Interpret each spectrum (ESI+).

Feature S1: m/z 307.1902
228.2488:80
213.0761:93
177.0198:79
157.1054:94
152.0792:159
151.0755:999 C9H11O2+
123.0810:152 C8H11O+
121.0638:81 C8H9O+
96.0890:81
77.9492:87
Call: Composition C18H27O4+; not identified further. tR 357 s.
Ranked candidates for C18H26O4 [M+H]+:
5'-Carboxy-gamma-chromanol, Cc1c(O)cc2c(c1C)OC(C)(CCCC(C)C(=O)O)CC2 40%
something else 60%

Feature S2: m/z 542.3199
542.3195:300 C26H50NNaO7P+ (precursor)
485.2389:167
484.2481:447
483.2455:999 C23H41NaO7P+ (loss of C3H9N)
439.2107:234
337.2751:229
184.0722:900
146.9803:496 C2H5NaO4P+
124.9951:135
104.1053:483
Call: Composition C26H50NNaO7P+; not identified further. This ion alone may not settle the call. tR 509 s.

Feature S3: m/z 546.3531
546.3546:313 C28H53NO7P+ (precursor)
528.3333:89
340.2969:79
339.2899:107 C21H39O3+
258.1078:77 C8H21NO6P+
185.0733:113
184.0720:999
124.9967:85
105.1100:88
104.1071:187 C5H14NO+
Call: lysophosphatidylcholine; LPC 20:3; C28H52NO7P; [M+H]+. tR 526 s.

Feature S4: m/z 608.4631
608.4625:161 C32H67NO7P+ (precursor)
438.3835:129 C31H50O+•
426.3983:117
425.3963:361 C27H53O3+
185.0781:89
184.0712:999
173.0189:102
155.0053:88
125.0007:90
104.1086:111
Call: Composition C32H67NO7P+; not identified further. tR 704 s.

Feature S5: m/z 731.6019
591.5703:62
572.5283:78
555.5121:46 C38H67O2+
554.5137:175
536.4991:47 C34H66NO3+
300.2924:62
282.2782:156 C18H36NO+
264.2695:63 C18H34N+
185.0772:47
184.0729:999
Call: Fragments are those of a sphingomyelin. Mass fits SM 36:1;O2, C41H83N2O6P, as [M+H]+. Only the total of carbons and double bonds is known. tR 746 s.

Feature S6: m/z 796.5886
794.5515:63
657.5712:69
656.5665:179
655.5613:252 C43H75O4+
654.5517:52 C39H77NO4P+
653.5477:75
652.5298:81
358.3098:52 C24H40NO+
341.3036:56 C21H41O3+
184.0722:999
Call: C45H83NO8P+; most likely C45H82NO8P as [M+H]+. No structure assigned. Class: Glycerophospholipids. tR 835 s.

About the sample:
Organism or sample type: Mus musculus
Instrument: maXis
Preparation in this study: Aqueous and organic extraction fractions; LC-MS on a Bruker maXis QTOF.
Study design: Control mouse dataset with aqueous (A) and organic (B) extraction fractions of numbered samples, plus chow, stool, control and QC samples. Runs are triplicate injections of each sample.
Extract: aqueous
Study: Mouse dataset
MassIVE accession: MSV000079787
